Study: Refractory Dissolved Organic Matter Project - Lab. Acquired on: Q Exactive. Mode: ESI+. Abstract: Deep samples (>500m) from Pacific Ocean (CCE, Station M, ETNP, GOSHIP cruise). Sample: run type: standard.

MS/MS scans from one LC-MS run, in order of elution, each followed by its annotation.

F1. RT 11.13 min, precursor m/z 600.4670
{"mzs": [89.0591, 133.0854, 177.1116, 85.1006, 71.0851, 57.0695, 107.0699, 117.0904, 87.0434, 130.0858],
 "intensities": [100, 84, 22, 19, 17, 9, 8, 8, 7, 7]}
Ion formula C30H66NO10+; adduct and structure open. Class: Organooxygen compounds. Confidence 1.00.
Peak formulas, by exact mass: 57.0695 = C4H9+; 71.0851 = C5H11+; 85.1006 = C6H13+; 87.0434 = C4H7O2+; 89.0591 = C4H9O2+; 107.0699 = C4H11O3+; 117.0904 = C6H13O2+; 133.0854 = C6H13O3+; 177.1116 = C8H17O4+

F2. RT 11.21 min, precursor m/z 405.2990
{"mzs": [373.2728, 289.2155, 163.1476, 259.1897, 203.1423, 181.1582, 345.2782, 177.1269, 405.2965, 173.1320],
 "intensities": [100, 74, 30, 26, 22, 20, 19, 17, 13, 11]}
Ion formula C25H41O4+; adduct and structure open. Confidence 0.97.
Peak formulas, by exact mass: 163.1476 = C12H19+; 173.1320 = C13H17+; 177.1269 = C12H17O+; 181.1582 = C12H21O+; 203.1423 = C14H19O+; 259.1897 = C14H27O4+; 289.2155 = C19H29O2+; 345.2782 = C23H37O2+; 373.2728 = C24H37O3+; 405.2965 = C25H41O4+ precursor

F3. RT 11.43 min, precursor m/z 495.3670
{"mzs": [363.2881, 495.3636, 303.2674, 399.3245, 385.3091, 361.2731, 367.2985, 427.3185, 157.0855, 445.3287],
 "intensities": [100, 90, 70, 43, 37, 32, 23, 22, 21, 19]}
Likely formula C29H50O6 ([M+H]+, ion C29H51O6+). Confidence 0.92.
Peak formulas, by exact mass: 157.0855 = C8H13O3+; 303.2674 = C21H35O+; 361.2731 = C23H37O3+; 363.2881 = C23H39O3+; 367.2985 = C26H39O+; 385.3091 = C26H41O2+; 399.3245 = C27H43O2+; 427.3185 = C28H43O3+; 445.3287 = C28H45O4+; 495.3636 = C29H51O6+ precursor

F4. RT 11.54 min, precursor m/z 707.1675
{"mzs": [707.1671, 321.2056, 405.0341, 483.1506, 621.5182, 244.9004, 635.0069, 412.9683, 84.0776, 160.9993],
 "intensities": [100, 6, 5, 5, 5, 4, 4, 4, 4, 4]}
Unassigned.

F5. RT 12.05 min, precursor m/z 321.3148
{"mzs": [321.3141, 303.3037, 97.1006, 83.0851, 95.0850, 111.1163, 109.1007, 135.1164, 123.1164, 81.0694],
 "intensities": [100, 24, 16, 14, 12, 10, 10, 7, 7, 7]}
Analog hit: FA 18:1 | [M+H-H2O]+ | delta +56.0626 | +C4H8. 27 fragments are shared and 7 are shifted. That gives C22H41O+. Most simply C4H8 more (longer chain), position undetermined.
Peak formulas, by exact mass: 81.0694 = C6H9+; 83.0851 = C6H11+; 95.0850 = C7H11+; 97.1006 = C7H13+; 109.1007 = C8H13+; 111.1163 = C8H15+; 123.1164 = C9H15+; 135.1164 = C10H15+; 303.3037 = C22H39+; 321.3141 = C22H41O+ precursor

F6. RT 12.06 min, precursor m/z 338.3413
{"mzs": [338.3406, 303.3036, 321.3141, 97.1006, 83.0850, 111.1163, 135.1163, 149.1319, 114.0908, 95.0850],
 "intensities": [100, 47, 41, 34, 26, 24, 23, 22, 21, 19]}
Likely formula C22H43NO ([M+H]+, ion C22H44NO+). Class: Fatty Acyls. Confidence 0.99.
Peak formulas, by exact mass: 83.0850 = C6H11+; 95.0850 = C7H11+; 97.1006 = C7H13+; 111.1163 = C8H15+; 114.0908 = C6H12NO+; 135.1163 = C10H15+; 149.1319 = C11H17+; 303.3036 = C22H39+; 321.3141 = C22H41O+; 338.3406 = C22H44NO+ precursor

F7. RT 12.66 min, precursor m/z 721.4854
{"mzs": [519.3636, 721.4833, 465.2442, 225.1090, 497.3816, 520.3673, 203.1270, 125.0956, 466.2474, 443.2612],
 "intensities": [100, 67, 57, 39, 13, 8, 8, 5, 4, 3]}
Likely formula C39H70O10 ([M+Na]+, ion C39H70NaO10+). Class: Glycerolipids. Confidence 0.98.
Peak formulas, by exact mass: 125.0956 = C8H13O+; 203.1270 = C10H19O4+; 225.1090 = C10H18NaO4+; 465.2442 = C23H38NaO8+; 497.3816 = C29H53O6+; 519.3636 = C29H52NaO6+; 721.4833 = C39H70NaO10+ precursor
Ranked candidates for C39H70O10 [M+Na]+: CCCCCCCCCCCCCCCC(=O)OCC(COC(=O)CCCCCCCC(=O)OC)OC(=O)CCCCCCCC(=O)OC (in silico) (16%); CCCCCCCCCCCCCCCC(=O)OC(COC(=O)CCCCCCCC(=O)OC)COC(=O)CCCCCCCC(=O)OC (in silico) (5%); not listed (79%)

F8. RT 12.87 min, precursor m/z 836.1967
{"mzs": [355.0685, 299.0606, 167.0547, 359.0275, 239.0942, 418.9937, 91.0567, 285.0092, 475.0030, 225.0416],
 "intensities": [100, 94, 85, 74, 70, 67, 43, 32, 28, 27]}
No annotation.

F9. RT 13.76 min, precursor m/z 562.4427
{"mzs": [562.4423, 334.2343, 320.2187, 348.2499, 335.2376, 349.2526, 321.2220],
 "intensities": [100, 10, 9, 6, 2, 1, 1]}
Likely formula C32H61NO5 ([M+Na]+, ion C32H61NNaO5+). Confidence 0.97.
Peak formulas, by exact mass: 320.2187 = C17H31NNaO3+; 334.2343 = C18H33NNaO3+; 348.2499 = C19H35NNaO3+; 562.4423 = C32H61NNaO5+ precursor
Ranked candidates for C32H61NO5 [M+Na]+: 2-(8-tetradecanoyloxyhexadecanoylamino)acetic acid, CCCCCCCCCCCCCC(=O)OC(CCCCCCCC)CCCCCCC(=O)NCC(=O)O (14%); CC(C)CCCCCCCCCCC(=O)OC(CCCCCCCCCCC(C)C)CC(=O)NCC(=O)O (7%); CCCCCCCCCCCCCC(=O)OC(CCCCCCCCCCCCC)CC(=O)NCC(=O)O (in silico) (6%); not listed (73%)

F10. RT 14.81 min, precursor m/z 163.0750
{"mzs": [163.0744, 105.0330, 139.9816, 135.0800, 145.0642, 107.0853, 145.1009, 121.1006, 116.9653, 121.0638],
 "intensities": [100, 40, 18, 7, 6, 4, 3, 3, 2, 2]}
Ion formula C10H11O2+; adduct and structure open. Confidence 1.00.
Peak formulas, by exact mass: 105.0330 = C7H5O+; 107.0853 = C8H11+; 121.0638 = C8H9O+; 135.0800 = C9H11O+; 145.0642 = C10H9O+; 163.0744 = C10H11O2+ precursor
Ranked candidates for C10H10O2 [M+H]+: Allyl benzoate, C=CCOC(=O)c1ccccc1 (14%); Benzoylacetone, CC(=O)CC(=O)c1ccccc1 (14%); not listed (72%)

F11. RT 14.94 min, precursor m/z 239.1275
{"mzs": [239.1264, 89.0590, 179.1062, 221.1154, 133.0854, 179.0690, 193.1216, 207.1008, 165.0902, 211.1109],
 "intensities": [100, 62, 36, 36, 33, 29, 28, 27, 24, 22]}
Likely formula C13H18O4 ([M+H]+, ion C13H19O4+). Confidence 0.92.
Peak formulas, by exact mass: 89.0590 = C4H9O2+; 133.0854 = C6H13O3+; 165.0902 = C10H13O2+; 179.0690 = C10H11O3+; 179.1062 = C11H15O2+; 193.1216 = C12H17O2+; 207.1008 = C12H15O3+; 221.1154 = C13H17O3+; 239.1264 = C13H19O4+ precursor

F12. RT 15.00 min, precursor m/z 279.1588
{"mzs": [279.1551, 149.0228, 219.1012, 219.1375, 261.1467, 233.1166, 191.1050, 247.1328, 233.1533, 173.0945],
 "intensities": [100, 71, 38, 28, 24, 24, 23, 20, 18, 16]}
Likely formula C16H22O4 ([M+H]+, ion C16H23O4+). Confidence 0.97.
Peak formulas, by exact mass: 149.0228 = C8H5O3+; 173.0945 = C12H13O+; 191.1050 = C12H15O2+; 219.1012 = C13H15O3+; 219.1375 = C14H19O2+; 233.1166 = C14H17O3+; 233.1533 = C15H21O2+; 247.1328 = C15H19O3+; 261.1467 = C16H21O3+; 279.1551 = C16H23O4+ precursor
Ranked candidates for C16H22O4 [M+H]+: Dibutyl phthalate, CCCCOC(=O)c1ccccc1C(=O)OCCCC (26%); not listed (74%)
